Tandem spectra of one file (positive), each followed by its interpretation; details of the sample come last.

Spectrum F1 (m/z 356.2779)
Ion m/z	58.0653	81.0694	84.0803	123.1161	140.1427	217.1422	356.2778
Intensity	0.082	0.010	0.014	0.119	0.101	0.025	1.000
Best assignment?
The ion is C20H38NO4+. Class: Fatty Acyls. RT 6.5 min.
Peak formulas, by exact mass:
  356.2778: C20H38NO4+ (precursor)
  217.1422: C11H21O4+
  140.1427: C9H18N+
  123.1161: C9H15+
  84.0803: C5H10N+
  81.0694: C6H9+
  58.0653: C3H8N+

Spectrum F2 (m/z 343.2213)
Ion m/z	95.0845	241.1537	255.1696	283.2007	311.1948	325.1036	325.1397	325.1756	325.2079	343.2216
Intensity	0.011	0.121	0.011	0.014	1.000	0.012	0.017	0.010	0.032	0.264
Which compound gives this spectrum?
Best ion formula, uncertain: C17H31N2O5+. RT 6.6 min.
Peak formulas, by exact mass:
  343.2216: C17H31N2O5+ (precursor)
  311.1948: C16H27N2O4+ (CH4O lost)
  241.1537: C12H21N2O3+

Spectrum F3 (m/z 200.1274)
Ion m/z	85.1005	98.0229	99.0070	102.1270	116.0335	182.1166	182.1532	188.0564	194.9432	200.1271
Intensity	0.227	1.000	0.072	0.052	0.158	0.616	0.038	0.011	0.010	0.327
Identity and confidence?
C10H18NO3+; most likely C10H17NO3 as [M+H]+. No structure assigned. Class: Fatty Acyls. RT 6.4 min.
Peak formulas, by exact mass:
  200.1271: C10H18NO3+ (precursor)
  182.1166: C10H16NO2+ (H2O lost)
  116.0335: C4H6NO3+ (C6H12 lost)
  102.1270: C6H16N+ (C4H2O3 lost)
  99.0070: C4H3O3+
  98.0229: C4H4NO2+
  85.1005: C6H13+
Chance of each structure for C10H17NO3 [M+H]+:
  4-(hexylamino)-4-oxobut-2-enoic acid, CCCCCCNC(=O)C=CC(=O)O (0.13)
  4-(2-ethylbutylamino)-4-oxobut-2-enoic acid, CCC(CC)CNC(=O)C=CC(=O)O (0.03)
  other (0.84)

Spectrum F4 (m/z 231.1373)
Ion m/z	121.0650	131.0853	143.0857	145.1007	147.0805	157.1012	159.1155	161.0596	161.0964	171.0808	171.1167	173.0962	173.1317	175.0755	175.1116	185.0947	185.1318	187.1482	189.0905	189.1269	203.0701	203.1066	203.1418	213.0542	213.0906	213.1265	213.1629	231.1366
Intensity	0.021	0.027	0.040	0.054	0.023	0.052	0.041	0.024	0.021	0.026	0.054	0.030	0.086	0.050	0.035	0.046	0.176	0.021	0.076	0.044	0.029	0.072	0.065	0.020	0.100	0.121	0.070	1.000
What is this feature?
The ion is C15H19O2+. May be an in-source fragment. RT 6.9 min.
Peak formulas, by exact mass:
  231.1366: C15H19O2+ (precursor)
  213.1265: C15H17O+ (H2O lost)
  203.1418: C14H19O+ (CO lost)
  203.1066: C13H15O2+ (C2H4 lost)
  189.1269: C13H17O+ (C2H2O lost)
  189.0905: C12H13O2+ (C3H6 lost)
  187.1482: C14H19+ (CO2 lost)
  185.1318: C14H17+ (CH2O2 lost)
  185.0947: C13H13O+ (C2H6O lost)
  175.1116: C12H15O+ (C3H4O lost)
  173.1317: C13H17+ (C2H2O2 lost)
  173.0962: C12H13O+ (C3H6O lost)
  171.1167: C13H15+ (C2H4O2 lost)
  161.0596: C10H9O2+ (C5H10 lost)
  159.1155: C12H15+ (C3H4O2 lost)
  157.1012: C12H13+ (C3H6O2 lost)
  147.0805: C10H11O+ (C5H8O lost)
  145.1007: C11H13+ (C4H6O2 lost)
  143.0857: C11H11+ (C4H8O2 lost)
  131.0853: C10H11+
  121.0650: C8H9O+

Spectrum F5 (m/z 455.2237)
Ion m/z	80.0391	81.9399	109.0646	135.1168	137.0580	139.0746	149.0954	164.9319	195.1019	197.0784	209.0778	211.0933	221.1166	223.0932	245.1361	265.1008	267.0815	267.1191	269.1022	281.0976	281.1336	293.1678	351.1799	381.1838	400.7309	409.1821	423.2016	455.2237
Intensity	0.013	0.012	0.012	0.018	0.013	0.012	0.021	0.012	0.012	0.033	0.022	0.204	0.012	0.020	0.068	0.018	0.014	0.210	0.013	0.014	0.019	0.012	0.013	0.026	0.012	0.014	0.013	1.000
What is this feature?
C21H36NaO9+; most likely C21H36O9 as [M+Na]+. No structure assigned. RT 6.8 min.
Peak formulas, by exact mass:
  455.2237: C21H36NaO9+ (precursor)
  409.1821: C19H30NaO8+ (C2H6O lost)
  281.1336: C13H22NaO5+
  281.0976: C12H18NaO6+
  267.1191: C12H20NaO5+
  223.0932: C10H16NaO4+
  221.1166: C13H17O3+
  211.0933: C9H16NaO4+
  209.0778: C9H14NaO4+
  197.0784: C8H14NaO4+
  149.0954: C10H13O+
  139.0746: C8H11O2+
  135.1168: C10H15+
  109.0646: C7H9O+

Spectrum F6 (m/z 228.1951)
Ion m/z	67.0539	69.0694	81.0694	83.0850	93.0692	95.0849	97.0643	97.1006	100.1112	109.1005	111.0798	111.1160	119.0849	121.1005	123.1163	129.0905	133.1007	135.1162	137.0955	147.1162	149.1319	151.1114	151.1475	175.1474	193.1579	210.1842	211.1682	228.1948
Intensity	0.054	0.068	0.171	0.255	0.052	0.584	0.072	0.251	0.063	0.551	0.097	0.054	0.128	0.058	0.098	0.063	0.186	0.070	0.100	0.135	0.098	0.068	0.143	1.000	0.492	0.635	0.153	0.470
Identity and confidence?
The ion is C13H26NO2+. Class: Fatty Acyls. RT 7.2 min.
Peak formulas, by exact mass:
  228.1948: C13H26NO2+ (precursor)
  211.1682: C13H23O2+ (NH3 lost)
  210.1842: C13H24NO+ (H2O lost)
  193.1579: C13H21O+ (H2O + NH3 lost)
  175.1474: C13H19+ (2 H2O + NH3 lost)
  151.1475: C11H19+ (C2H7NO2 lost)
  151.1114: C10H15O+ (C3H11NO lost)
  149.1319: C11H17+ (C2H9NO2 lost)
  147.1162: C11H15+ (C2H11NO2 lost)
  135.1162: C10H15+ (C3H11NO2 lost)
  133.1007: C10H13+ (C3H13NO2 lost)
  129.0905: C7H13O2+ (C6H13N lost)
  123.1163: C9H15+
  121.1005: C9H13+
  119.0849: C9H11+
  111.1160: C8H15+
  111.0798: C7H11O+
  109.1005: C8H13+
  100.1112: C6H14N+
  97.1006: C7H13+
  97.0643: C6H9O+
  95.0849: C7H11+
  93.0692: C7H9+
  83.0850: C6H11+
  81.0694: C6H9+
  69.0694: C5H9+
  67.0539: C5H7+

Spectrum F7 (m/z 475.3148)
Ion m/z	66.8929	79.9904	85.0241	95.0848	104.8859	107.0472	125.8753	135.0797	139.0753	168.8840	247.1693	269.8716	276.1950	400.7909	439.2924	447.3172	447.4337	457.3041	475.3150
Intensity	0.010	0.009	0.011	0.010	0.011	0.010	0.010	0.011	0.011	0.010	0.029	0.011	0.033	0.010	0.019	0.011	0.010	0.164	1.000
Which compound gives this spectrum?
The ion is C27H43N2O5+. RT 6.3 min.
Peak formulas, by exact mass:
  475.3150: C27H43N2O5+ (precursor)
  457.3041: C27H41N2O4+ (H2O lost)
  439.2924: C27H39N2O3+ (2 H2O lost)
  276.1950: C17H26NO2+
  139.0753: C8H11O2+
  135.0797: C9H11O+
  95.0848: C7H11+
Chance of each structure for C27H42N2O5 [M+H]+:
  CC(N)C(=O)N(C)C1CCC2(C)C(CCC3C2CC(O)C2(C)C(C4=CC(=O)OC4)CCC32O)C1 (0.07)
  COc1ccc(CCNC(=O)C(C)C2CCC3(C)CCC(NC(C)=O)C(C)C3C2O)cc1OC (0.05)
  CC1CCC2N(C1)CC1C3CC4C(CC(=NO)C5CC(O)CCC54C)C3CCC1C2(O)C(=O)O (in silico) (0.03)
  other (0.85)

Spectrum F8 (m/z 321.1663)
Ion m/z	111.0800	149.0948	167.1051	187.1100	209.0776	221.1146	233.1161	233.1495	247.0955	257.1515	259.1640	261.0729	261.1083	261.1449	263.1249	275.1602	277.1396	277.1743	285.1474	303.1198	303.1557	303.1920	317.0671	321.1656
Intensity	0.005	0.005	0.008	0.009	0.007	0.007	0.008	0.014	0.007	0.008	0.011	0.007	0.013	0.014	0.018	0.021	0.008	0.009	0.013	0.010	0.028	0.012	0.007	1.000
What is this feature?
The ion is C16H26NaO5+. RT 6.3 min.
Peak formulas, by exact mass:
  321.1656: C16H26NaO5+ (precursor)
  303.1557: C16H24NaO4+ (H2O lost)
  277.1396: C14H22NaO4+ (C2H4O lost)
  275.1602: C15H24NaO3+ (CH2O2 lost)
  263.1249: C13H20NaO4+ (C3H6O lost)
  261.1449: C14H22NaO3+ (C2H4O2 lost)
  261.1083: C13H18NaO4+ (C3H8O lost)
  233.1495: C13H22NaO2+ (C3H4O3 lost)
  233.1161: C14H17O3+ (C2H9NaO2 lost)
  221.1146: C11H18NaO3+
  209.0776: C9H14NaO4+
  187.1100: C13H15O+
  167.1051: C10H15O2+
  149.0948: C10H13O+
  111.0800: C7H11O+

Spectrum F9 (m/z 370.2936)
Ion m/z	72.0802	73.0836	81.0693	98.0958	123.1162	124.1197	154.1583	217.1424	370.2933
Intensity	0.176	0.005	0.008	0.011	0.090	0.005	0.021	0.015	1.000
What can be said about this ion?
Level 3: C21H39NO4 | [M+H]+ | Methyl 1,2,2,6,6-pentamethyl-4-piperidinyl sebacate or isomer | COC(=O)CCCCCCCCC(=O)OC1CC(C)(C)N(C)C(C)(C)C1. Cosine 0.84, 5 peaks. RT 6.5 min.
Peak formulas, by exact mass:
  370.2933: C21H40NO4+ (precursor)
  154.1583: C10H20N+
  123.1162: C9H15+
  98.0958: C6H12N+
  81.0693: C6H9+
  72.0802: C4H10N+

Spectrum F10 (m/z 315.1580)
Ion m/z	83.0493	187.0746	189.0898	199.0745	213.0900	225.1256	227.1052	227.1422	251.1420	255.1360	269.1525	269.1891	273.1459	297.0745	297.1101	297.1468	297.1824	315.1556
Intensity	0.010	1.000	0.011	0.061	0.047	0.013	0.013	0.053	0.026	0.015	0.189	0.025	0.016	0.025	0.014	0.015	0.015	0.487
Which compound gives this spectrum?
The ion is C19H23O4+. Class: Prenol lipids. RT 7.2 min.
Peak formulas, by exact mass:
  315.1556: C19H23O4+ (precursor)
  269.1525: C18H21O2+ (CH2O2 lost)
  227.1422: C16H19O+ (C3H4O3 lost)
  213.0900: C14H13O2+
  199.0745: C13H11O2+
  187.0746: C12H11O2+

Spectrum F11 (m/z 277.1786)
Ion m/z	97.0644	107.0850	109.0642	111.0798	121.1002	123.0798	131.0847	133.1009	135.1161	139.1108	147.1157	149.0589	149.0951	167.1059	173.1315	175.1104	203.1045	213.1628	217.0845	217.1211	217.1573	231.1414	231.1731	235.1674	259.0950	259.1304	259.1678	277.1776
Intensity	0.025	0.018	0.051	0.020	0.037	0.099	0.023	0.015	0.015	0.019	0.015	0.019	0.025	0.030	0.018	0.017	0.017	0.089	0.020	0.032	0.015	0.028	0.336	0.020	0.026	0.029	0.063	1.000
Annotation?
C17H25O3+; most likely C17H24O3 as [M+H]+. No structure assigned. RT 7.0 min.
Peak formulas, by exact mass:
  277.1776: C17H25O3+ (precursor)
  259.1678: C17H23O2+ (H2O lost)
  235.1674: C15H23O2+ (C2H2O lost)
  231.1731: C16H23O+ (CH2O2 lost)
  217.1573: C15H21O+ (C2H4O2 lost)
  217.1211: C14H17O2+ (C3H8O lost)
  213.1628: C16H21+ (CH2O2 + H2O lost)
  175.1104: C12H15O+
  173.1315: C13H17+
  167.1059: C10H15O2+
  149.0951: C10H13O+
  149.0589: C9H9O2+
  147.1157: C11H15+
  139.1108: C9H15O+
  135.1161: C10H15+
  133.1009: C10H13+
  131.0847: C10H11+
  123.0798: C8H11O+
  121.1002: C9H13+
  111.0798: C7H11O+
  109.0642: C7H9O+
  107.0850: C8H11+
  97.0644: C6H9O+
Chance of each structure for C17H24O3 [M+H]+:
  13-Keto-8(14)-Podocarpen-18-oic acid, CC1(C(=O)O)CCCC2(C)C3CCC(=O)C=C3CCC12 (0.43)
  other (0.57)

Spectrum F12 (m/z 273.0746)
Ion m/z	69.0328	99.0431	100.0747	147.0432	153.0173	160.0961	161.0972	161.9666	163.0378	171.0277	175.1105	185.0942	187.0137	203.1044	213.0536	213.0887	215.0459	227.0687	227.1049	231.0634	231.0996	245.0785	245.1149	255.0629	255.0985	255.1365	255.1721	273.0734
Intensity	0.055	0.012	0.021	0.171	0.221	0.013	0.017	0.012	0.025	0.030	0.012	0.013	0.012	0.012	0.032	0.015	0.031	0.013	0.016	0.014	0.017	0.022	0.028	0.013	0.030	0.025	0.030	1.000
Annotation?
The ion is C15H13O5+. RT 6.1 min.
Peak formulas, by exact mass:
  273.0734: C15H13O5+ (precursor)
  231.0634: C13H11O4+ (C2H2O lost)
  227.0687: C14H11O3+ (CH2O2 lost)
  213.0536: C13H9O3+ (C2H4O2 lost)
  171.0277: C7H7O5+
  163.0378: C9H7O3+
  153.0173: C7H5O4+
  147.0432: C9H7O2+
  99.0431: C5H7O2+
  69.0328: C4H5O+
Chance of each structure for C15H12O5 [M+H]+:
  Naringenin chalcone, O=C(C=Cc1ccc(O)cc1)c1c(O)cc(O)cc1O (0.08)
  naringenin, O=C1CC(c2ccc(O)cc2)Oc2cc(O)cc(O)c21 (0.03)
  other (0.89)

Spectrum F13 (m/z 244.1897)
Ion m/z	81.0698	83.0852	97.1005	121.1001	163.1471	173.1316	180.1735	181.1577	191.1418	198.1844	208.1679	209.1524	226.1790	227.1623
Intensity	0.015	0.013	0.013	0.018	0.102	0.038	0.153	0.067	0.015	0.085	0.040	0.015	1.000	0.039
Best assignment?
C13H26NO3+; most likely C13H25NO3 as [M+H]+. No structure assigned. Class: Fatty Acyls. RT 6.4 min.
Peak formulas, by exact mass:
  226.1790: C13H24NO2+ (H2O lost)
  208.1679: C13H22NO+ (2 H2O lost)
  198.1844: C12H24NO+ (CH2O2 lost)
  181.1577: C12H21O+ (CH5NO2 lost)
  180.1735: C12H22N+ (CH2O2 + H2O lost)
  163.1471: C12H19+ (CH7NO3 lost)
Chance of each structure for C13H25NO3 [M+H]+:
  13-amino-13-oxotridecanoic acid, NC(=O)CCCCCCCCCCCC(=O)O (in silico) (0.21)
  other (0.79)

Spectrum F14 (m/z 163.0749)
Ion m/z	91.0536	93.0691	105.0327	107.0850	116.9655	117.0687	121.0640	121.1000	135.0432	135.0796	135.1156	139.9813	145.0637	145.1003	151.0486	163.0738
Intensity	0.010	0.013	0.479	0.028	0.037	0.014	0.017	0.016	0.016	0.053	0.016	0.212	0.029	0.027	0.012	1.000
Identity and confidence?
The ion is C10H11O2+. RT 6.5 min.
Peak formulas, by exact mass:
  163.0738: C10H11O2+ (precursor)
  145.0637: C10H9O+ (H2O lost)
  135.0796: C9H11O+ (CO lost)
  107.0850: C8H11+ (C2O2 lost)
  105.0327: C7H5O+ (C3H6O lost)
Chance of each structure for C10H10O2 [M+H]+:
  Allyl benzoate, C=CCOC(=O)c1ccccc1 (0.48)
  Benzoylacetone, CC(=O)CC(=O)c1ccccc1 (0.17)
  other (0.35)

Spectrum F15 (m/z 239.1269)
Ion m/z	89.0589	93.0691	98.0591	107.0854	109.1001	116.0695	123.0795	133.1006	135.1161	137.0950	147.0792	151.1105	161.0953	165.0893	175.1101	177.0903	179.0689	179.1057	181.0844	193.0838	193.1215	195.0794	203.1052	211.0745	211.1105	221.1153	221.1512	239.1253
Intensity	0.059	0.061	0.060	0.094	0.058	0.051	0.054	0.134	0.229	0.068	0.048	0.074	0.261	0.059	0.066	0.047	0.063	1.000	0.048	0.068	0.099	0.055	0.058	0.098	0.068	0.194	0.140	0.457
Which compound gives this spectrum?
C13H19O4+; most likely C13H18O4 as [M+H]+. No structure assigned. RT 6.3 min.
Peak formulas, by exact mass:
  239.1253: C13H19O4+ (precursor)
  221.1153: C13H17O3+ (H2O lost)
  203.1052: C13H15O2+ (2 H2O lost)
  193.1215: C12H17O2+ (CH2O2 lost)
  181.0844: C10H13O3+ (C3H6O lost)
  179.1057: C11H15O2+ (C2H4O2 lost)
  179.0689: C10H11O3+ (C3H8O lost)
  177.0903: C11H13O2+ (C2H6O2 lost)
  175.1101: C12H15O+ (CH2O2 + H2O lost)
  165.0893: C10H13O2+ (C3H6O2 lost)
  161.0953: C11H13O+ (C2H6O3 lost)
  151.1105: C10H15O+ (C3H4O3 lost)
  147.0792: C10H11O+ (C3H8O3 lost)
  137.0950: C9H13O+
  135.1161: C10H15+
  133.1006: C10H13+
  123.0795: C8H11O+
  109.1001: C8H13+
  107.0854: C8H11+
  93.0691: C7H9+
  89.0589: C4H9O2+

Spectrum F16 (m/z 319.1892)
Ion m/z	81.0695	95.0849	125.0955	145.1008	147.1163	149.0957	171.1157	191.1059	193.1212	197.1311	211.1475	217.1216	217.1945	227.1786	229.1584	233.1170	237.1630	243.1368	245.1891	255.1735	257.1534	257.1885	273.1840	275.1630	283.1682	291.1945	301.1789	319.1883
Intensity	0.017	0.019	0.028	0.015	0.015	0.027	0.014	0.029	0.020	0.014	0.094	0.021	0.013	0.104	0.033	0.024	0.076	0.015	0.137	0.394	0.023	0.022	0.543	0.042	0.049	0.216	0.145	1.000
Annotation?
The ion is C19H27O4+. RT 7.4 min.
Peak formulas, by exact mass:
  319.1883: C19H27O4+ (precursor)
  301.1789: C19H25O3+ (H2O lost)
  291.1945: C18H27O3+ (CO lost)
  283.1682: C19H23O2+ (2 H2O lost)
  275.1630: C17H23O3+ (C2H4O lost)
  273.1840: C18H25O2+ (CH2O2 lost)
  257.1534: C17H21O2+ (C2H6O2 lost)
  255.1735: C18H23O+ (CH2O2 + H2O lost)
  245.1891: C17H25O+ (C2H2O3 lost)
  237.1630: C18H21+ (CH6O4 lost)
  233.1170: C14H17O3+ (C5H10O lost)
  229.1584: C16H21O+ (C3H6O3 lost)
  227.1786: C17H23+ (C2H4O4 lost)
  211.1475: C16H19+
  191.1059: C12H15O2+
  149.0957: C10H13O+
  125.0955: C8H13O+

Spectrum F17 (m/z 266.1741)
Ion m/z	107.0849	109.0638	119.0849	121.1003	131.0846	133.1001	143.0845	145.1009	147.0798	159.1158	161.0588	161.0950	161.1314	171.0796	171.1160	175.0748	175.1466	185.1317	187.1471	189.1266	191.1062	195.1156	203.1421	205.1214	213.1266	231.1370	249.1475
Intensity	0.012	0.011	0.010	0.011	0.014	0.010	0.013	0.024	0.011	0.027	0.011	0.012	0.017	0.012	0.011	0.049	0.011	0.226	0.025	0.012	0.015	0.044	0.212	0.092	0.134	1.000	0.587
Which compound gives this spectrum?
C15H24NO3+; most likely C15H20O3 as [M+NH4]+. No structure assigned. Class: Prenol lipids. RT 6.9 min.
Peak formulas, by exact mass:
  249.1475: C15H21O3+ (NH3 lost)
  231.1370: C15H19O2+ (H2O + NH3 lost)
  213.1266: C15H17O+ (2 H2O + NH3 lost)
  205.1214: C13H17O2+ (C2H7NO lost)
  203.1421: C14H19O+ (CH5NO2 lost)
  195.1156: C15H15+ (H9NO3 lost)
  185.1317: C14H17+ (CH7NO3 lost)

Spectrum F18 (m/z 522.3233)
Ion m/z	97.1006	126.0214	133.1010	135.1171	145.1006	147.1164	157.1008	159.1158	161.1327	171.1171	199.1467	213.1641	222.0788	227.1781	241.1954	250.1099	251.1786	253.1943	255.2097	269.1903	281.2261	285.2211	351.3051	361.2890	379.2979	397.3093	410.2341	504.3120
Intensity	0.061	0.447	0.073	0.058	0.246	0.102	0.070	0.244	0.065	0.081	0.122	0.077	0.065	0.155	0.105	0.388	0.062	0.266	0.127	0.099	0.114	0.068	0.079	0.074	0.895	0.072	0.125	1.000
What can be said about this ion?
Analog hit: Taurocholic acid | CC(CCC(=O)NCCS(=O)(=O)O)C1CCC2C3C(O)CC4CC(O)CCC4(C)C3CC(O)C12C | [M+H-2H2O]+ | delta +42.0470 | +C3H6. (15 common, 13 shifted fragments) Ion formula C29H48NO5S+. Treat the relationship as a lead only. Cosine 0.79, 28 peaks. RT 7.4 min.
Peak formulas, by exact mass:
  504.3120: C29H46NO4S+ (H2O lost)
  379.2979: C27H39O+
  255.2097: C19H27+
  253.1943: C19H25+
  251.1786: C19H23+
  250.1099: C10H20NO4S+
  227.1781: C17H23+
  199.1467: C15H19+
  159.1158: C12H15+
  157.1008: C12H13+
  147.1164: C11H15+
  145.1006: C11H13+
  133.1010: C10H13+
  126.0214: C2H8NO3S+

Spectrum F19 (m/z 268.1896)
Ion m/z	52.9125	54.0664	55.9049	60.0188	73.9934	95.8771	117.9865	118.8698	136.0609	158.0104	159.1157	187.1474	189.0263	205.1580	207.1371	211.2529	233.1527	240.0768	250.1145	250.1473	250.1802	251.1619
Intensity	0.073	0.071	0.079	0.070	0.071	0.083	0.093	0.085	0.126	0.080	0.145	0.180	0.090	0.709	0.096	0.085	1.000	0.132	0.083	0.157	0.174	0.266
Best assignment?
The ion is C15H26NO3+. RT 7.0 min.
Peak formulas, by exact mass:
  233.1527: C15H21O2+ (H2O + NH3 lost)
  207.1371: C13H19O2+ (C2H7NO lost)
  205.1580: C14H21O+ (CH5NO2 lost)
  187.1474: C14H19+ (CH7NO3 lost)
  159.1157: C12H15+

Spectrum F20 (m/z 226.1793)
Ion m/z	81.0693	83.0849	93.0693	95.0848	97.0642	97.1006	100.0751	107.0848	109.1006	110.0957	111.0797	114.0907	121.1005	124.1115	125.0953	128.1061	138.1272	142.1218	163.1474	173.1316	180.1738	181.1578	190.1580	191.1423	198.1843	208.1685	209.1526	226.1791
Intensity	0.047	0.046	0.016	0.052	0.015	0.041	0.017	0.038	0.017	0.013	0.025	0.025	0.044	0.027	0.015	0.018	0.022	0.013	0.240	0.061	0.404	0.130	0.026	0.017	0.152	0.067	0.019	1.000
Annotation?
The ion is C13H24NO2+. RT 6.4 min.
Peak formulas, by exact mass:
  226.1791: C13H24NO2+ (precursor)
  209.1526: C13H21O2+ (NH3 lost)
  208.1685: C13H22NO+ (H2O lost)
  198.1843: C12H24NO+ (CO lost)
  191.1423: C13H19O+ (H2O + NH3 lost)
  190.1580: C13H20N+ (2 H2O lost)
  181.1578: C12H21O+ (CH3NO lost)
  180.1738: C12H22N+ (CH2O2 lost)
  173.1316: C13H17+ (2 H2O + NH3 lost)
  163.1474: C12H19+ (CH5NO2 lost)
  138.1272: C9H16N+ (C4H8O2 lost)
  128.1061: C7H14NO+ (C6H10O lost)
  124.1115: C8H14N+
  121.1005: C9H13+
  114.0907: C6H12NO+
  111.0797: C7H11O+
  109.1006: C8H13+
  107.0848: C8H11+
  100.0751: C5H10NO+
  97.1006: C7H13+
  95.0848: C7H11+
  93.0693: C7H9+
  83.0849: C6H11+
  81.0693: C6H9+

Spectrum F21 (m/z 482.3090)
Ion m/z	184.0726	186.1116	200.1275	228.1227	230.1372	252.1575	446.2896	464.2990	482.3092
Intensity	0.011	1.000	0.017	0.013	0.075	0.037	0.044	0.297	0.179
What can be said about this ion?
The ion is C26H44NO7+. RT 6.2 min.
Peak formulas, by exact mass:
  482.3092: C26H44NO7+ (precursor)
  464.2990: C26H42NO6+ (H2O lost)
  230.1372: C11H20NO4+
  186.1116: C9H16NO3+

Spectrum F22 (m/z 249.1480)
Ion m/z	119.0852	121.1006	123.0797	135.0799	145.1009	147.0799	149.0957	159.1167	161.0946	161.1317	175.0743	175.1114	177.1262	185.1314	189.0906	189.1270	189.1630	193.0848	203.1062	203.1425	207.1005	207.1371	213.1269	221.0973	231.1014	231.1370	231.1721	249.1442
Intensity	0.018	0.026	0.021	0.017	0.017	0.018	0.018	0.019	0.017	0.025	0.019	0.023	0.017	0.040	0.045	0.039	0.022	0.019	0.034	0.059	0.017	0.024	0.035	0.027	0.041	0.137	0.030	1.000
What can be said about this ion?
C15H20O3, [M+H]+: parthenolide or an isomer (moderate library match). C=C1C(=O)OC2C1CCC(C)=CCCC1(C)OC21 The isomer Terrecyclic Acid (C=C1C(=O)CC2C3CCC(C(=O)O)C12CC3(C)C) fits about as well. Belongs to Prenol lipids. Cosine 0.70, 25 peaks. Possibly an in-source product of F17. RT 6.9 min.
Peak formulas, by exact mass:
  231.1370: C15H19O2+ (H2O lost)
  213.1269: C15H17O+ (2 H2O lost)
  203.1425: C14H19O+ (CH2O2 lost)
  203.1062: C13H15O2+ (C2H6O lost)
  189.1270: C13H17O+ (C2H4O2 lost)
  189.0906: C12H13O2+ (C3H8O lost)
  185.1314: C14H17+ (CH2O2 + H2O lost)
  175.1114: C12H15O+ (C3H6O2 lost)
  175.0743: C11H11O2+ (C4H10O lost)
  161.1317: C12H17+ (C3H4O3 lost)
  161.0946: C11H13O+ (C4H8O2 lost)
  159.1167: C12H15+ (C3H6O3 lost)
  147.0799: C10H11O+
  145.1009: C11H13+
  121.1006: C9H13+
  119.0852: C9H11+

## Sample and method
Source given for the study: environmental samples
Acquired on: LTQ Orbitrap Elite
Material: sea spray aerosol on filter
Data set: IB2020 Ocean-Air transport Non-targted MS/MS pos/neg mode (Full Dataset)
